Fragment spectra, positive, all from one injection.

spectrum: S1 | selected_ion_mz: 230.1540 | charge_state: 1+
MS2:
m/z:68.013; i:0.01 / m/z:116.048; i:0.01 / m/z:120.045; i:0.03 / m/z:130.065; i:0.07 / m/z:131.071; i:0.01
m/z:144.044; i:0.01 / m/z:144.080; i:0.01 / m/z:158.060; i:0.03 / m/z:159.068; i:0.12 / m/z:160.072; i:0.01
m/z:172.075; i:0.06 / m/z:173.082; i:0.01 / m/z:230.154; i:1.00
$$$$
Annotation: Likely formula C15H19NO ([M+H]+, ion C15H20NO+). Likely class: Quinolines and derivatives. tR 727 s.
Structure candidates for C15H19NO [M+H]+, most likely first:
- 2-hexyl-1H-quinolin-4-one, CCCCCCc1cc(=O)c2ccccc2[nH]1 (in silico), p=19%
- 2-(2,3-dimethylbutyl)quinoline-4-one, CC(C)C(C)Cc1cc(=O)c2ccccc2[nH]1, p=5%
- 2-(4-methylpentan-2-yl)-1H-quinolin-4-one, CC(C)CC(C)c1cc(=O)c2ccccc2[nH]1, p=4%
- other, p=72%
Peak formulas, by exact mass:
- 230.154 C15H20NO+ (precursor)
- 172.075 C11H10NO+ loss of C4H10
- 159.068 C10H9NO+•
- 158.060 C10H8NO+ loss of C5H12
- 144.080 C10H10N+ loss of C5H10O
- 144.044 C9H6NO+ loss of C6H14
- 130.065 C9H8N+ loss of C6H12O
- 120.045 C7H6NO+ loss of C8H14
- 68.013 C3H2NO+ loss of C12H18

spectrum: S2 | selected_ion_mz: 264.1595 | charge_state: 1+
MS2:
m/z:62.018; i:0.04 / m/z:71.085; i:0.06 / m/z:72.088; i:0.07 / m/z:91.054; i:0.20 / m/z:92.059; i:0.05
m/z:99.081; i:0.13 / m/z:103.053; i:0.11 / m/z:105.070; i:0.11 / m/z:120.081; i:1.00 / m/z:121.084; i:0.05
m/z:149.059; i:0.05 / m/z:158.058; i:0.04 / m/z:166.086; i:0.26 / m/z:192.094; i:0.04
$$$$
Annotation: Likely formula C15H21NO3 ([M+H]+, ion C15H22NO3+). tR 725 s.
Structure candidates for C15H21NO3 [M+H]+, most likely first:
- 2-(4-methylpentanoylamino)-3-phenylpropanoic acid, CC(C)CCC(=O)NC(Cc1ccccc1)C(=O)O, p=29%
- Phe-C6:0, CCCCCC(=O)NC(Cc1ccccc1)C(=O)O, p=9%
- other, p=62%
Peak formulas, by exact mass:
- 166.086 C9H12NO2+ loss of C6H10O
- 149.059 C9H9O2+ loss of C6H13NO
- 120.081 C8H10N+ loss of C7H12O3
- 105.070 C8H9+ loss of C7H13NO3
- 99.081 C6H11O+ loss of C9H11NO2
- 91.054 C7H7+ loss of C8H15NO3
- 71.085 C5H11+ loss of C10H11NO3

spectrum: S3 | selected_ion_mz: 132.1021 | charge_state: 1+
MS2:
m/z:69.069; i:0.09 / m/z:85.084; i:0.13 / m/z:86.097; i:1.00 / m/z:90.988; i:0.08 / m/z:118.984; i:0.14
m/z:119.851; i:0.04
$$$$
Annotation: Likely formula C6H13NO2 ([M+H]+, ion C6H14NO2+). tR 693 s.
Structure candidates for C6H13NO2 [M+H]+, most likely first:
- Leucine, CC(C)CC(N)C(=O)O, p=31%
- Isoleucine, CCC(C)C(N)C(=O)O, p=4%
- other, p=65%
Peak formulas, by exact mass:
- 86.097 C5H12N+ loss of CH2O2
- 69.069 C5H9+ loss of CH5NO2

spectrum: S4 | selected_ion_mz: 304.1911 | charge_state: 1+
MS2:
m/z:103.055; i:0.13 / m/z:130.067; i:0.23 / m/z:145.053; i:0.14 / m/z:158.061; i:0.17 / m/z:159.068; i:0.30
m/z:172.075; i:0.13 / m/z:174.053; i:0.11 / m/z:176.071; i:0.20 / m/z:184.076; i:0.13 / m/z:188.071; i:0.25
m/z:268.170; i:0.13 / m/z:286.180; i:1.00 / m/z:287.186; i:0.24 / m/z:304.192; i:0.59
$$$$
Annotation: Composition C18H26NO3+; not identified further. tR 718 s.
Peak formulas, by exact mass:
- 304.192 C18H26NO3+ (precursor)
- 286.180 C18H24NO2+ loss of H2O
- 268.170 C18H22NO+ loss of 2 H2O
- 188.071 C11H10NO2+ loss of C7H16O
- 176.071 C10H10NO2+ loss of C8H16O
- 172.075 C11H10NO+ loss of C7H16O2
- 159.068 C10H9NO+•
- 158.061 C10H8NO+ loss of C8H18O2
- 103.055 C8H7+

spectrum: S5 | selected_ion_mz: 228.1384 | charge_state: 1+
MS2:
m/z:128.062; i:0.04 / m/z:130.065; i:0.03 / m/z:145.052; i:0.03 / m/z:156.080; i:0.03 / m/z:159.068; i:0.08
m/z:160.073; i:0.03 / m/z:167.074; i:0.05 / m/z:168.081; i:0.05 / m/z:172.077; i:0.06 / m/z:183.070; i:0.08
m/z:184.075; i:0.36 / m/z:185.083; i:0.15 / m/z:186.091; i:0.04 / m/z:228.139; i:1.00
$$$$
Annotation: Precursor ion composition C15H18NO+; no structure assigned. tR 721 s.
Peak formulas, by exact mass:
- 228.139 C15H18NO+ (precursor)
- 186.091 C12H12NO+ loss of C3H6
- 185.083 C12H11NO+•
- 184.075 C12H10NO+ loss of C3H8
- 172.077 C11H10NO+ loss of C4H8
- 168.081 C12H10N+ loss of C3H8O
- 167.074 C12H9N+•
- 159.068 C10H9NO+•
- 156.080 C11H10N+ loss of C4H8O
- 130.065 C9H8N+ loss of C6H10O
- 128.062 C10H8+•

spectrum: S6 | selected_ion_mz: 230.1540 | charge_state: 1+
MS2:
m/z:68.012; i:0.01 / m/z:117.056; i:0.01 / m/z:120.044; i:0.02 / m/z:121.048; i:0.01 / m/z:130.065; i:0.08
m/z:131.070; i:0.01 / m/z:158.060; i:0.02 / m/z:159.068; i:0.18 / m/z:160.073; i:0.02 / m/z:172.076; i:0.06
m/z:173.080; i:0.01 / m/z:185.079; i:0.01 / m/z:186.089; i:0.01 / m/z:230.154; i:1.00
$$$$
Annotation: Likely formula C15H19NO ([M+H]+, ion C15H20NO+). Likely class: Quinolines and derivatives. tR 716 s.
Structure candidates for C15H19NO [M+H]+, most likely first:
- 2-hexyl-1H-quinolin-4-one, CCCCCCc1cc(=O)c2ccccc2[nH]1 (in silico), p=19%
- 2-(2,3-dimethylbutyl)quinoline-4-one, CC(C)C(C)Cc1cc(=O)c2ccccc2[nH]1, p=5%
- 2-(4-methylpentan-2-yl)-1H-quinolin-4-one, CC(C)CC(C)c1cc(=O)c2ccccc2[nH]1, p=4%
- other, p=72%
Peak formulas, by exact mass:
- 230.154 C15H20NO+ (precursor)
- 172.076 C11H10NO+ loss of C4H10
- 159.068 C10H9NO+•
- 158.060 C10H8NO+ loss of C5H12
- 130.065 C9H8N+ loss of C6H12O
- 120.044 C7H6NO+ loss of C8H14
- 68.012 C3H2NO+ loss of C12H18

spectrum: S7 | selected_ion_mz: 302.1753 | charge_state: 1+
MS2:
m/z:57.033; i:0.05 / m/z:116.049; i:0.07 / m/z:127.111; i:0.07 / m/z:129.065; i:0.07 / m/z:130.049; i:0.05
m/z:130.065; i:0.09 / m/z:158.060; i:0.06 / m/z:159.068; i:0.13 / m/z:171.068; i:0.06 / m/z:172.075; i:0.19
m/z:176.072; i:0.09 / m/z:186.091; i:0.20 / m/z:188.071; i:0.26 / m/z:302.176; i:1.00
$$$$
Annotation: Composition C18H24NO3+; not identified further. tR 732 s.
Peak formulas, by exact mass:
- 302.176 C18H24NO3+ (precursor)
- 188.071 C11H10NO2+ loss of C7H14O
- 186.091 C12H12NO+ loss of C6H12O2
- 172.075 C11H10NO+ loss of C7H14O2
- 171.068 C11H9NO+•
- 159.068 C10H9NO+•
- 158.060 C10H8NO+ loss of C8H16O2
- 130.065 C9H8N+ loss of C9H16O3
- 130.049 C5H8NO3+ loss of C13H16
- 127.111 C8H15O+ loss of C10H9NO2
- 57.033 C3H5O+

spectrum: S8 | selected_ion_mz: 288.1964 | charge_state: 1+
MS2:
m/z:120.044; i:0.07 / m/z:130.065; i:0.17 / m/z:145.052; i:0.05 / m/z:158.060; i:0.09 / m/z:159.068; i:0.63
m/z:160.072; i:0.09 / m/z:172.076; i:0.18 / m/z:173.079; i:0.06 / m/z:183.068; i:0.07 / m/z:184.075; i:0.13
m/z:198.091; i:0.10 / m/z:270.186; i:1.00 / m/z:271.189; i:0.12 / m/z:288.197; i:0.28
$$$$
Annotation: Composition C18H26NO2+; not identified further. Likely class: Quinolines and derivatives. tR 702 s.
Peak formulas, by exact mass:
- 288.197 C18H26NO2+ (precursor)
- 270.186 C18H24NO+ loss of H2O
- 172.076 C11H10NO+ loss of C7H16O
- 159.068 C10H9NO+•
- 158.060 C10H8NO+ loss of C8H18O
- 130.065 C9H8N+ loss of C9H18O2
- 120.044 C7H6NO+ loss of C11H20O

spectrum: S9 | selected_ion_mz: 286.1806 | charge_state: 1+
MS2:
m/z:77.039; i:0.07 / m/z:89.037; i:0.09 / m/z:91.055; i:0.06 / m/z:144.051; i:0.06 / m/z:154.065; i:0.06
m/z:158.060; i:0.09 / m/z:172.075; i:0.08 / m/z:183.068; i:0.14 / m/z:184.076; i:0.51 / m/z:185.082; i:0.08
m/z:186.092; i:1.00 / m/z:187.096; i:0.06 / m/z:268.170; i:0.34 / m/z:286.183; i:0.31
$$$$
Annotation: Level 4: C18H24NO2+. Co-elutes with S4, which gives this ion as a fragment: possibly formed in the source. tR 714 s.
Peak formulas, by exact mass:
- 286.183 C18H24NO2+ (precursor)
- 268.170 C18H22NO+ loss of H2O
- 186.092 C12H12NO+ loss of C6H12O
- 184.076 C12H10NO+ loss of C6H14O
- 183.068 C12H9NO+•
- 172.075 C11H10NO+ loss of C7H14O
- 158.060 C10H8NO+ loss of C8H16O
- 154.065 C11H8N+ loss of C7H16O2
- 91.055 C7H7+ loss of C11H17NO2
- 77.039 C6H5+

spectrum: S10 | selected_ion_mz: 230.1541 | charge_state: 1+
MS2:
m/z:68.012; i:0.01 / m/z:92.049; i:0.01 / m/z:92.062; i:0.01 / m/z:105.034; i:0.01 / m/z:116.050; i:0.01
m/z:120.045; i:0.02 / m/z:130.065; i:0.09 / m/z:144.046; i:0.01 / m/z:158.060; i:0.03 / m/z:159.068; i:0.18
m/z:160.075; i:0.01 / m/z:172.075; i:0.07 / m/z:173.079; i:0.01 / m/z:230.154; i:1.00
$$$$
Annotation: Likely formula C15H19NO ([M+H]+, ion C15H20NO+). Likely class: Quinolines and derivatives. tR 717 s.
Structure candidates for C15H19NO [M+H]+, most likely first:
- 2-hexyl-1H-quinolin-4-one, CCCCCCc1cc(=O)c2ccccc2[nH]1 (in silico), p=19%
- 2-(2,3-dimethylbutyl)quinoline-4-one, CC(C)C(C)Cc1cc(=O)c2ccccc2[nH]1, p=5%
- 2-(4-methylpentan-2-yl)-1H-quinolin-4-one, CC(C)CC(C)c1cc(=O)c2ccccc2[nH]1, p=4%
- other, p=72%
Peak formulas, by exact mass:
- 230.154 C15H20NO+ (precursor)
- 172.075 C11H10NO+ loss of C4H10
- 160.075 C10H10NO+ loss of C5H10
- 159.068 C10H9NO+•
- 158.060 C10H8NO+ loss of C5H12
- 130.065 C9H8N+ loss of C6H12O
- 120.045 C7H6NO+ loss of C8H14
- 116.050 C8H6N+ loss of C7H14O
- 105.034 C7H5O+ loss of C8H15N
- 92.049 C6H6N+ loss of C9H14O

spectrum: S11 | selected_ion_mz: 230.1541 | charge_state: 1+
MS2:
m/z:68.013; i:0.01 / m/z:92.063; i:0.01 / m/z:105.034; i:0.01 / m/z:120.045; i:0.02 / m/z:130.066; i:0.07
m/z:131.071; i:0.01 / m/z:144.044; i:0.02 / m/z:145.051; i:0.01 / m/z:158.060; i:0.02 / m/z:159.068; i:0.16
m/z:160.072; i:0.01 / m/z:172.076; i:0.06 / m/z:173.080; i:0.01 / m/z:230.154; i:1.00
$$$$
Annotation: Likely formula C15H19NO ([M+H]+, ion C15H20NO+). Likely class: Quinolines and derivatives. tR 727 s.
Structure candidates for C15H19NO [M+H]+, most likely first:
- 2-hexyl-1H-quinolin-4-one, CCCCCCc1cc(=O)c2ccccc2[nH]1 (in silico), p=19%
- 2-(2,3-dimethylbutyl)quinoline-4-one, CC(C)C(C)Cc1cc(=O)c2ccccc2[nH]1, p=5%
- 2-(4-methylpentan-2-yl)-1H-quinolin-4-one, CC(C)CC(C)c1cc(=O)c2ccccc2[nH]1, p=4%
- other, p=72%
Peak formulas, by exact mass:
- 230.154 C15H20NO+ (precursor)
- 172.076 C11H10NO+ loss of C4H10
- 159.068 C10H9NO+•
- 158.060 C10H8NO+ loss of C5H12
- 144.044 C9H6NO+ loss of C6H14
- 130.066 C9H8N+ loss of C6H12O
- 120.045 C7H6NO+ loss of C8H14
- 105.034 C7H5O+ loss of C8H15N
- 68.013 C3H2NO+ loss of C12H18

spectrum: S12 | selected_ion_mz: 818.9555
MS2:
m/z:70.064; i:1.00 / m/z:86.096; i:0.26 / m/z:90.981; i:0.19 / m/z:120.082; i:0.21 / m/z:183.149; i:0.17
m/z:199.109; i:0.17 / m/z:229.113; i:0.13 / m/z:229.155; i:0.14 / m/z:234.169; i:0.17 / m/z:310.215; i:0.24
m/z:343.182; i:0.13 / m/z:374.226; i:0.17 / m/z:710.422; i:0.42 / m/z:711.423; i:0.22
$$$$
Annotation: Unassigned. tR 705 s.

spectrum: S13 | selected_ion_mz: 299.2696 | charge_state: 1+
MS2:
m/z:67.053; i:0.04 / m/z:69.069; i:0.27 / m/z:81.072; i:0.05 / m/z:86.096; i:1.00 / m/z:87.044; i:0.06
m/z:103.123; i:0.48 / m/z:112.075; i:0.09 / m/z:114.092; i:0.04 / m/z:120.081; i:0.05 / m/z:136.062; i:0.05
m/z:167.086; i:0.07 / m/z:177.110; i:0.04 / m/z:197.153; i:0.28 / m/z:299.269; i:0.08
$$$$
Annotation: Likely formula C17H34N2O2 ([M+H]+, ion C17H35N2O2+). tR 715 s.
Structure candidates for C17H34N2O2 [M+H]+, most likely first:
- CCCCCCCCCC(=O)CC(=O)NCCCCCN (in silico), p=18%
- other, p=82%
Peak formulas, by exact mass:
- 299.269 C17H35N2O2+ (precursor)
- 197.153 C12H21O2+ loss of C5H14N2
- 120.081 C8H10N+ loss of C9H25NO2
- 114.092 C6H12NO+ loss of C11H23NO
- 112.075 C6H10NO+ loss of C11H25NO
- 103.123 C5H15N2+ loss of C12H20O2
- 87.044 C4H7O2+
- 86.096 C5H12N+
- 69.069 C5H9+

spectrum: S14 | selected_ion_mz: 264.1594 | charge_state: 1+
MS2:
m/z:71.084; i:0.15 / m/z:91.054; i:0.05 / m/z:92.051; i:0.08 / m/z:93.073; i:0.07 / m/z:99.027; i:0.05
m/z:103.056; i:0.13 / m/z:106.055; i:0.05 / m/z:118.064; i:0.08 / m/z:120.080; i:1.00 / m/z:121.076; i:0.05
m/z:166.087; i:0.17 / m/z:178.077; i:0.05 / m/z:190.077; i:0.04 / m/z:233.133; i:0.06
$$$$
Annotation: Likely formula C15H21NO3 ([M+H]+, ion C15H22NO3+). tR 728 s.
Structure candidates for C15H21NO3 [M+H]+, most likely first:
- 2-(4-methylpentanoylamino)-3-phenylpropanoic acid, CC(C)CCC(=O)NC(Cc1ccccc1)C(=O)O, p=29%
- Phe-C6:0, CCCCCC(=O)NC(Cc1ccccc1)C(=O)O, p=17%
- 2-(2-methylpentanoylamino)-3-phenylpropanoic acid, CCCC(C)C(=O)NC(Cc1ccccc1)C(=O)O, p=4%
- 2-(2-ethylbutanoylamino)-3-phenylpropanoic acid, CCC(CC)C(=O)NC(Cc1ccccc1)C(=O)O, p=4%
- other, p=46%
Peak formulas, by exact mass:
- 166.087 C9H12NO2+ loss of C6H10O
- 120.080 C8H10N+ loss of C7H12O3
- 91.054 C7H7+ loss of C8H15NO3

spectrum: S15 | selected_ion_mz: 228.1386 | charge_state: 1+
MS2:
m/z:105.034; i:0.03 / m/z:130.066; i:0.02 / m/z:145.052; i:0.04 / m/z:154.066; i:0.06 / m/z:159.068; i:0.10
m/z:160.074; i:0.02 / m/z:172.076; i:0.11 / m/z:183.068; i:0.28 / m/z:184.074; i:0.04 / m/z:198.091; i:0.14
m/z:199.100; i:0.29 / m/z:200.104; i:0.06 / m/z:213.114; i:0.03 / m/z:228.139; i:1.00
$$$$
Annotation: Likely formula C15H17NO ([M+H]+, ion C15H18NO+). tR 706 s.
Structure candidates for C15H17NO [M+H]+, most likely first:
- CCC(C)C=Cc1cc(=O)c2ccccc2[nH]1 (in silico), p=10%
- other, p=90%
Peak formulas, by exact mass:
- 228.139 C15H18NO+ (precursor)
- 213.114 C14H15NO+•
- 199.100 C13H13NO+•
- 198.091 C13H12NO+ loss of C2H6
- 172.076 C11H10NO+ loss of C4H8
- 159.068 C10H9NO+•
- 154.066 C11H8N+ loss of C4H10O
- 145.052 C9H7NO+•
- 130.066 C9H8N+ loss of C6H10O
- 105.034 C7H5O+ loss of C8H13N

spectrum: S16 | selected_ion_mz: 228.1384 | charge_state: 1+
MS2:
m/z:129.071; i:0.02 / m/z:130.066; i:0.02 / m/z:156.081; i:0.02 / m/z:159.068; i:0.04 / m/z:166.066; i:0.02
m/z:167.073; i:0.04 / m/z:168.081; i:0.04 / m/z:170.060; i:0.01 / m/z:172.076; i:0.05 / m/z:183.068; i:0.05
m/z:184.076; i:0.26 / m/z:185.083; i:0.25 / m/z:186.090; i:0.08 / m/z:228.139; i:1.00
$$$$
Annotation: Formula only (level 4): ion C15H18NO+; adduct uncertain. tR 713 s.
Peak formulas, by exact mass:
- 228.139 C15H18NO+ (precursor)
- 186.090 C12H12NO+ loss of C3H6
- 185.083 C12H11NO+•
- 184.076 C12H10NO+ loss of C3H8
- 172.076 C11H10NO+ loss of C4H8
- 170.060 C11H8NO+ loss of C4H10
- 168.081 C12H10N+ loss of C3H8O
- 167.073 C12H9N+•
- 166.066 C12H8N+ loss of C3H10O
- 159.068 C10H9NO+•
- 156.081 C11H10N+ loss of C4H8O
- 130.066 C9H8N+ loss of C6H10O
- 129.071 C10H9+ loss of C5H9NO

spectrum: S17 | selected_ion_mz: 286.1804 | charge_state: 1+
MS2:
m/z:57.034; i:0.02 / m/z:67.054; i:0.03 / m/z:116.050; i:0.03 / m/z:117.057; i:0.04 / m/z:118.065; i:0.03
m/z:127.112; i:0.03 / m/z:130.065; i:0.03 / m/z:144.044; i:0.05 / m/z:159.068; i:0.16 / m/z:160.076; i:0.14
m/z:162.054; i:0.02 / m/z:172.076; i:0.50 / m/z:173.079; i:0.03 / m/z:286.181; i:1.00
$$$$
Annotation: Likely formula C18H23NO2 ([M+H]+, ion C18H24NO2+). tR 724 s.
Structure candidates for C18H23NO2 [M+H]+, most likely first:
- CCCCCC(=O)CCCc1cc(=O)c2ccccc2[nH]1 (in silico), p=8%
- 3-methyl-2-octanoyl-1H-quinolin-4-one, CCCCCCCC(=O)c1[nH]c2ccccc2c(=O)c1C, p=5%
- CCCCCCC(=O)CCc1cc(=O)c2ccccc2[nH]1 (in silico), p=3%
- other, p=84%
Peak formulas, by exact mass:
- 286.181 C18H24NO2+ (precursor)
- 172.076 C11H10NO+ loss of C7H14O
- 162.054 C9H8NO2+ loss of C9H16
- 160.076 C10H10NO+ loss of C8H14O
- 159.068 C10H9NO+•
- 144.044 C9H6NO+ loss of C9H18O
- 130.065 C9H8N+ loss of C9H16O2
- 127.112 C8H15O+ loss of C10H9NO
- 118.065 C8H8N+ loss of C10H16O2
- 116.050 C8H6N+ loss of C10H18O2
- 67.054 C5H7+

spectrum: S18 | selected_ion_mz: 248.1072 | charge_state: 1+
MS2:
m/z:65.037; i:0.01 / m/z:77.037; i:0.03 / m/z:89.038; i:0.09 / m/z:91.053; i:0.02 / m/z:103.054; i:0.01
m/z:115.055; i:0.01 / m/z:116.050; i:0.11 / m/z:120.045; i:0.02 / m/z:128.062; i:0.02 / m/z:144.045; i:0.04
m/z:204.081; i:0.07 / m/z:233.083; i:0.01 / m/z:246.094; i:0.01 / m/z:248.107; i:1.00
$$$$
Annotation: Likely formula C17H13NO ([M+H]+, ion C17H14NO+). tR 701 s.
Peak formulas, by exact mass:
- 248.107 C17H14NO+ (precursor)
- 233.083 C16H11NO+•
- 204.081 C15H10N+ loss of C2H4O
- 144.045 C9H6NO+ loss of C8H8
- 128.062 C10H8+•
- 120.045 C7H6NO+ loss of C10H8
- 116.050 C8H6N+ loss of C9H8O
- 115.055 C9H7+ loss of C8H7NO
- 103.054 C8H7+ loss of C9H7NO
- 89.038 C7H5+ loss of C10H9NO

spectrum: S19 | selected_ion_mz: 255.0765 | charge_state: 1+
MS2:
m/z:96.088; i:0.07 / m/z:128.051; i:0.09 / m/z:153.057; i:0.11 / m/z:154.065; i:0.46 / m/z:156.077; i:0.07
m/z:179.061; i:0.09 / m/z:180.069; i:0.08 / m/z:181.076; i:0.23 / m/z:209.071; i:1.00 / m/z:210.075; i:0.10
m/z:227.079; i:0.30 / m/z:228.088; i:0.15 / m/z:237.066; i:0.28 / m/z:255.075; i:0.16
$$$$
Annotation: Likely formula C14H10N2O3 ([M+H]+, ion C14H11N2O3+). tR 700 s.
Peak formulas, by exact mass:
- 255.075 C14H11N2O3+ (precursor)
- 237.066 C14H9N2O2+ loss of H2O
- 209.071 C13H9N2O+ loss of CH2O2
- 181.076 C12H9N2+ loss of C2H2O3
- 179.061 C12H7N2+ loss of C2H4O3
- 154.065 C11H8N+ loss of C3H3NO3
- 153.057 C11H7N+•

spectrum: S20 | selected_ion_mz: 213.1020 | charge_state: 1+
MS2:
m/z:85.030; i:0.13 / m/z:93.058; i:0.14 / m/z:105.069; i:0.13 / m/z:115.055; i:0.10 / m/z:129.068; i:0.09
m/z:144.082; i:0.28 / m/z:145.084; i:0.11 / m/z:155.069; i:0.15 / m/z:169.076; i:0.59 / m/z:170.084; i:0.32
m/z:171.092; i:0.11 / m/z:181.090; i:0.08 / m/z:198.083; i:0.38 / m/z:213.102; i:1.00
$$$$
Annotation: Likely formula C13H12N2O ([M+H]+, ion C13H13N2O+). tR 715 s.
Structure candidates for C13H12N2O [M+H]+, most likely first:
- Harmine, COc1ccc2c(c1)[nH]c1c(C)nccc12, p=43%
- 6-Methoxyharman, COc1ccc2[nH]c3c(C)nccc3c2c1, p=9%
- other, p=48%
Peak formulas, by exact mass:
- 213.102 C13H13N2O+ (precursor)
- 171.092 C11H11N2+ loss of C2H2O
- 170.084 C11H10N2+•
- 169.076 C11H9N2+ loss of C2H4O
- 115.055 C9H7+ loss of C4H6N2O
- 105.069 C8H9+ loss of C5H4N2O
- 93.058 C6H7N+•

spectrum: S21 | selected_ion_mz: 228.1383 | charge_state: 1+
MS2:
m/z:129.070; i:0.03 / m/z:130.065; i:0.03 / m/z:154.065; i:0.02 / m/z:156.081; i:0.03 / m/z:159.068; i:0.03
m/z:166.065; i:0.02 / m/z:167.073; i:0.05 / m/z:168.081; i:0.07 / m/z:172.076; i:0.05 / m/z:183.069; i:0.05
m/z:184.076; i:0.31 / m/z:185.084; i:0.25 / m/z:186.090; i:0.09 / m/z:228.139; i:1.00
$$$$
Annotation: Level 4: C15H18NO+. tR 712 s.
Peak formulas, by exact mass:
- 228.139 C15H18NO+ (precursor)
- 185.084 C12H11NO+•
- 184.076 C12H10NO+ loss of C3H8
- 172.076 C11H10NO+ loss of C4H8
- 168.081 C12H10N+ loss of C3H8O
- 167.073 C12H9N+•
- 166.065 C12H8N+ loss of C3H10O
- 159.068 C10H9NO+•
- 156.081 C11H10N+ loss of C4H8O
- 154.065 C11H8N+ loss of C4H10O
- 130.065 C9H8N+ loss of C6H10O
- 129.070 C10H9+ loss of C5H9NO

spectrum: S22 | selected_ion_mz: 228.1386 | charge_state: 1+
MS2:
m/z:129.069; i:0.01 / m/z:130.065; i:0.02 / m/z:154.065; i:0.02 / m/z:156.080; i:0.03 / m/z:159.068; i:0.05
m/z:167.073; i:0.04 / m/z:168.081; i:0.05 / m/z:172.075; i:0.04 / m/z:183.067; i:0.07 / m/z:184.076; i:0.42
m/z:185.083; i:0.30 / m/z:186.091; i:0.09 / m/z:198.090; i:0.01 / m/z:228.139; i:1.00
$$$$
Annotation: Precursor ion composition C15H18NO+; no structure assigned. tR 712 s.
Peak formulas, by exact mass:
- 228.139 C15H18NO+ (precursor)
- 186.091 C12H12NO+ loss of C3H6
- 185.083 C12H11NO+•
- 184.076 C12H10NO+ loss of C3H8
- 172.075 C11H10NO+ loss of C4H8
- 168.081 C12H10N+ loss of C3H8O
- 159.068 C10H9NO+•
- 156.080 C11H10N+ loss of C4H8O
- 154.065 C11H8N+ loss of C4H10O

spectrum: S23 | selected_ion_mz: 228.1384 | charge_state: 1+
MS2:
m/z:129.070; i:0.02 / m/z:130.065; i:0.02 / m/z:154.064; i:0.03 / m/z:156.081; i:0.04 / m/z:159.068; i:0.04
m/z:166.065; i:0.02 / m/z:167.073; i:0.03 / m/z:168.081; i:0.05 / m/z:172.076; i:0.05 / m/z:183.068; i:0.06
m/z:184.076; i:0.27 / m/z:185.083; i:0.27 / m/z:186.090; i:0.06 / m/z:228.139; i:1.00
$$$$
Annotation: Precursor ion composition C15H18NO+; no structure assigned. tR 715 s.
Peak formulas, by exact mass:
- 228.139 C15H18NO+ (precursor)
- 185.083 C12H11NO+•
- 184.076 C12H10NO+ loss of C3H8
- 172.076 C11H10NO+ loss of C4H8
- 168.081 C12H10N+ loss of C3H8O
- 167.073 C12H9N+•
- 166.065 C12H8N+ loss of C3H10O
- 159.068 C10H9NO+•
- 156.081 C11H10N+ loss of C4H8O
- 130.065 C9H8N+ loss of C6H10O
- 129.070 C10H9+ loss of C5H9NO

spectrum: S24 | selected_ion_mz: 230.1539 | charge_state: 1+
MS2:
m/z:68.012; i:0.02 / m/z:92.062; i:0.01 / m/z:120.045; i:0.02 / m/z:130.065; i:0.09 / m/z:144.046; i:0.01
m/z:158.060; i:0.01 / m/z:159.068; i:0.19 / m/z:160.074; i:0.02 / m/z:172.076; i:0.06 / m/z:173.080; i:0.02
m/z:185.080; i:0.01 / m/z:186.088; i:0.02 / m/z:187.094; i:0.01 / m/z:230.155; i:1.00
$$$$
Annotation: Likely formula C15H19NO ([M+H]+, ion C15H20NO+). tR 716 s.
Structure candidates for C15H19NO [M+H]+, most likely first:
- 2-hexyl-1H-quinolin-4-one, CCCCCCc1cc(=O)c2ccccc2[nH]1 (in silico), p=19%
- 2-(2,3-dimethylbutyl)quinoline-4-one, CC(C)C(C)Cc1cc(=O)c2ccccc2[nH]1, p=5%
- 2-(4-methylpentan-2-yl)-1H-quinolin-4-one, CC(C)CC(C)c1cc(=O)c2ccccc2[nH]1, p=4%
- other, p=72%
Peak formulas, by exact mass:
- 230.155 C15H20NO+ (precursor)
- 172.076 C11H10NO+ loss of C4H10
- 159.068 C10H9NO+•
- 158.060 C10H8NO+ loss of C5H12
- 130.065 C9H8N+ loss of C6H12O
- 120.045 C7H6NO+ loss of C8H14
- 68.012 C3H2NO+ loss of C12H18

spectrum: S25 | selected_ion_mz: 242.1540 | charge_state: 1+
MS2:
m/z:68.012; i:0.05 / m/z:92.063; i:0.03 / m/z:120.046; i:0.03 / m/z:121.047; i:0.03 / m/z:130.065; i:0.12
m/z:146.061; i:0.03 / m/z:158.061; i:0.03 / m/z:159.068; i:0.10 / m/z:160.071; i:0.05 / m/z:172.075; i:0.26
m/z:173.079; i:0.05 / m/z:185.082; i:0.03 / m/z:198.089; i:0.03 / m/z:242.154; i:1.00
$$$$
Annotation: Composition C16H20NO+; not identified further. tR 730 s.
Peak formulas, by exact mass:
- 242.154 C16H20NO+ (precursor)
- 172.075 C11H10NO+ loss of C5H10
- 159.068 C10H9NO+•
- 158.061 C10H8NO+ loss of C6H12
- 130.065 C9H8N+ loss of C7H12O
- 92.063 C7H8+•
- 68.012 C3H2NO+ loss of C13H18

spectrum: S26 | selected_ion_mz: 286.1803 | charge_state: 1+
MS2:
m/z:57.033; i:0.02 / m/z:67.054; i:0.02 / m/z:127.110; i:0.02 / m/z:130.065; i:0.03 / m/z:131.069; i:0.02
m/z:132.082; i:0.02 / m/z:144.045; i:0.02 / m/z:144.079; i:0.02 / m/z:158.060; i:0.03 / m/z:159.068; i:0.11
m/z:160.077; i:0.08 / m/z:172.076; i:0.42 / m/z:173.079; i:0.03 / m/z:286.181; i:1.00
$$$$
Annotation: Likely formula C18H23NO2 ([M+H]+, ion C18H24NO2+). Likely class: Quinolines and derivatives. tR 724 s.
Structure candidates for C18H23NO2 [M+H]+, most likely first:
- CCCCCC(=O)CCCc1cc(=O)c2ccccc2[nH]1 (in silico), p=8%
- 3-methyl-2-octanoyl-1H-quinolin-4-one, CCCCCCCC(=O)c1[nH]c2ccccc2c(=O)c1C, p=5%
- CCCCCCC(=O)CCc1cc(=O)c2ccccc2[nH]1 (in silico), p=3%
- other, p=84%
Peak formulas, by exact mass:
- 286.181 C18H24NO2+ (precursor)
- 172.076 C11H10NO+ loss of C7H14O
- 160.077 C10H10NO+ loss of C8H14O
- 159.068 C10H9NO+•
- 158.060 C10H8NO+ loss of C8H16O
- 144.045 C9H6NO+ loss of C9H18O
- 130.065 C9H8N+ loss of C9H16O2
- 67.054 C5H7+
- 57.033 C3H5O+

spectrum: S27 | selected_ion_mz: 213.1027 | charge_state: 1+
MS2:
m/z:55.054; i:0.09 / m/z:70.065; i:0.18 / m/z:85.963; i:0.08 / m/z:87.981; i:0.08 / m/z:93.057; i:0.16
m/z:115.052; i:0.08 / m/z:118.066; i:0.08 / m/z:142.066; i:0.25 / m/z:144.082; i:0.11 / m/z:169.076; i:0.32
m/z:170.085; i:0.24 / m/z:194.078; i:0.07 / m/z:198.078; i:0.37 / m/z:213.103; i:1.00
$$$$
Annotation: Likely formula C13H12N2O ([M+H]+, ion C13H13N2O+). tR 717 s.
Structure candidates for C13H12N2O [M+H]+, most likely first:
- Harmine, COc1ccc2c(c1)[nH]c1c(C)nccc12, p=43%
- 6-Methoxyharman, COc1ccc2[nH]c3c(C)nccc3c2c1, p=10%
- other, p=47%
Peak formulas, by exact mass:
- 213.103 C13H13N2O+ (precursor)
- 198.078 C12H10N2O+•
- 170.085 C11H10N2+•
- 169.076 C11H9N2+ loss of C2H4O
- 142.066 C10H8N+ loss of C3H5NO
- 93.057 C6H7N+•
- 70.065 C4H8N+ loss of C9H5NO
- 55.054 C4H7+ loss of C9H6N2O

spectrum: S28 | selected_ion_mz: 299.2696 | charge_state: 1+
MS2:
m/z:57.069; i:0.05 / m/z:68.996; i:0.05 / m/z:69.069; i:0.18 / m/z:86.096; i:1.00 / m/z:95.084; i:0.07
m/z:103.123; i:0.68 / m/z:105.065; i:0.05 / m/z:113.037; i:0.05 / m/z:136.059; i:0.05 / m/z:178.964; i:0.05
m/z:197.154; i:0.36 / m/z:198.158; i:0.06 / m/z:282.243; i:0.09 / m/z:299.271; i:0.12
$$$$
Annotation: Likely formula C17H34N2O2 ([M+H]+, ion C17H35N2O2+). tR 714 s.
Structure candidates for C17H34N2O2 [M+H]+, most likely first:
- CCCCCCCCCC(=O)CC(=O)NCCCCCN (in silico), p=18%
- other, p=82%
Peak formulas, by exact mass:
- 299.271 C17H35N2O2+ (precursor)
- 282.243 C17H32NO2+ loss of NH3
- 197.154 C12H21O2+ loss of C5H14N2
- 105.065 C3H9N2O2+ loss of C14H26
- 103.123 C5H15N2+ loss of C12H20O2
- 86.096 C5H12N+
- 57.069 C4H9+

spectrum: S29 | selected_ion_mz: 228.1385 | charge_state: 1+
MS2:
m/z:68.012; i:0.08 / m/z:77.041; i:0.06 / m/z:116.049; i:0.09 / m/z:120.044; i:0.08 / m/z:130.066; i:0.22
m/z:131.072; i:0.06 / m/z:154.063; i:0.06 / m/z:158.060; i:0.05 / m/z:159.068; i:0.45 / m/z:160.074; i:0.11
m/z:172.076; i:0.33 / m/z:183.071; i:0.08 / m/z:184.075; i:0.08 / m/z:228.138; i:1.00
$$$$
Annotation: Likely formula C15H17NO ([M+H]+, ion C15H18NO+). Likely class: Quinolines and derivatives. tR 697 s.
Structure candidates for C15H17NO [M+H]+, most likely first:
- 2-[(E)-3-methylpent-2-enyl]-1H-quinolin-4-one, CCC(C)=CCc1cc(=O)c2ccccc2[nH]1, p=18%
- CCCC=CCc1cc(=O)c2ccccc2[nH]1 (in silico), p=7%
- other, p=75%
Peak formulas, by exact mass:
- 228.138 C15H18NO+ (precursor)
- 184.075 C12H10NO+ loss of C3H8
- 172.076 C11H10NO+ loss of C4H8
- 159.068 C10H9NO+•
- 158.060 C10H8NO+ loss of C5H10
- 130.066 C9H8N+ loss of C6H10O
- 120.044 C7H6NO+ loss of C8H12
- 116.049 C8H6N+ loss of C7H12O

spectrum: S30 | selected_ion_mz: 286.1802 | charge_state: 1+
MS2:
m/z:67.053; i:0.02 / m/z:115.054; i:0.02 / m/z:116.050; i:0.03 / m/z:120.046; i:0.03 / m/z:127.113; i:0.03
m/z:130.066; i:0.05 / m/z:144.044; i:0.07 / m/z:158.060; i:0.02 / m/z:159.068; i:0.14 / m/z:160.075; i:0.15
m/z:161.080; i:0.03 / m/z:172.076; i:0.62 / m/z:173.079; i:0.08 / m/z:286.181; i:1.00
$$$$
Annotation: Likely formula C18H23NO2 ([M+H]+, ion C18H24NO2+). Likely class: Quinolines and derivatives. tR 725 s.
Structure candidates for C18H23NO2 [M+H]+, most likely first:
- CCCCCC(=O)CCCc1cc(=O)c2ccccc2[nH]1 (in silico), p=8%
- 3-methyl-2-octanoyl-1H-quinolin-4-one, CCCCCCCC(=O)c1[nH]c2ccccc2c(=O)c1C, p=5%
- CCCCCCC(=O)CCc1cc(=O)c2ccccc2[nH]1 (in silico), p=3%
- other, p=84%
Peak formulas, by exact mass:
- 286.181 C18H24NO2+ (precursor)
- 172.076 C11H10NO+ loss of C7H14O
- 160.075 C10H10NO+ loss of C8H14O
- 159.068 C10H9NO+•
- 144.044 C9H6NO+ loss of C9H18O
- 130.066 C9H8N+ loss of C9H16O2
- 116.050 C8H6N+ loss of C10H18O2

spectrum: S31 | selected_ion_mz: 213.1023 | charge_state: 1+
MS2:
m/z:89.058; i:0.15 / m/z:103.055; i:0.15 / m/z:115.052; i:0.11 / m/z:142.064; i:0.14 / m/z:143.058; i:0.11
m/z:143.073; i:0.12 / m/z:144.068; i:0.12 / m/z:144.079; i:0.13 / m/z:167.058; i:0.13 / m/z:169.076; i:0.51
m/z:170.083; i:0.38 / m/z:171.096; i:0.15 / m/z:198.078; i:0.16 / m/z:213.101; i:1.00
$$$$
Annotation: Likely formula C13H12N2O ([M+H]+, ion C13H13N2O+). tR 692 s.
Structure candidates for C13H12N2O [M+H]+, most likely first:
- Harmine, COc1ccc2c(c1)[nH]c1c(C)nccc12, p=43%
- 6-Methoxyharman, COc1ccc2[nH]c3c(C)nccc3c2c1, p=11%
- 7-methoxy-1-methyl-2H-pyrido[3,4-b]indole, COc1ccc2c3cc[nH]c(C)c-3nc2c1, p=8%
- other, p=38%
Peak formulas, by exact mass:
- 213.101 C13H13N2O+ (precursor)
- 198.078 C12H10N2O+•
- 170.083 C11H10N2+•
- 169.076 C11H9N2+ loss of C2H4O
- 144.068 C9H8N2+•
- 143.073 C10H9N+•
- 142.064 C10H8N+ loss of C3H5NO
- 103.055 C8H7+ loss of C5H6N2O

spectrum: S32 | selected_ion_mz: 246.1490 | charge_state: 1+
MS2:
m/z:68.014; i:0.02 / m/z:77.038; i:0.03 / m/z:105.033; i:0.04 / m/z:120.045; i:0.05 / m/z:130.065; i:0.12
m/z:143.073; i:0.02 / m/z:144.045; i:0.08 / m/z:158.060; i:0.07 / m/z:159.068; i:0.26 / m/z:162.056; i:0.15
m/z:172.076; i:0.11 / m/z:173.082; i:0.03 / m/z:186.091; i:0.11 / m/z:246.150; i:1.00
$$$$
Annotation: Likely formula C15H19NO2 ([M+H]+, ion C15H20NO2+). Likely class: Quinolines and derivatives. tR 738 s.
Structure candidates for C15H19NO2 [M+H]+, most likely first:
- 2-hexyl-1-hydroxyquinolin-4-one, CCCCCCc1cc(=O)c2ccccc2n1O, p=47%
- other, p=53%
Peak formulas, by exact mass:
- 246.150 C15H20NO2+ (precursor)
- 186.091 C12H12NO+ loss of C3H8O
- 172.076 C11H10NO+ loss of C4H10O
- 162.056 C9H8NO2+ loss of C6H12
- 159.068 C10H9NO+•
- 158.060 C10H8NO+ loss of C5H12O
- 144.045 C9H6NO+ loss of C6H14O
- 130.065 C9H8N+ loss of C6H12O2
- 120.045 C7H6NO+ loss of C8H14O
- 105.033 C7H5O+ loss of C8H15NO
- 77.038 C6H5+ loss of C9H15NO2

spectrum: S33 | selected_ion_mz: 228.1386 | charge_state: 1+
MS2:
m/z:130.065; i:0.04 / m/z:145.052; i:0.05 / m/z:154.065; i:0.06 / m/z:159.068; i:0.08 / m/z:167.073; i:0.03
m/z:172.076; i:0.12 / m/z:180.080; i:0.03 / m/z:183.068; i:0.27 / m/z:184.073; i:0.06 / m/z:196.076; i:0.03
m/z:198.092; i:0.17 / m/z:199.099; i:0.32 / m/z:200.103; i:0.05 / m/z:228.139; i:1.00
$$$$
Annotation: Composition C15H18NO+; not identified further. tR 707 s.
Peak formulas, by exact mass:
- 228.139 C15H18NO+ (precursor)
- 199.099 C13H13NO+•
- 198.092 C13H12NO+ loss of C2H6
- 180.080 C13H10N+ loss of C2H8O
- 172.076 C11H10NO+ loss of C4H8
- 167.073 C12H9N+•
- 159.068 C10H9NO+•
- 154.065 C11H8N+ loss of C4H10O
- 145.052 C9H7NO+•
- 130.065 C9H8N+ loss of C6H10O

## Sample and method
Organism: Pseudomonas aeruginosa
Instrument: timsTOF Pro
Time: grown to OD600 about 2
Method: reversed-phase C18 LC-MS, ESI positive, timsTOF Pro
Material: bacterial cell pellet
Medium: LB medium
Strain: isolate F2030
Extract: methanol
Project: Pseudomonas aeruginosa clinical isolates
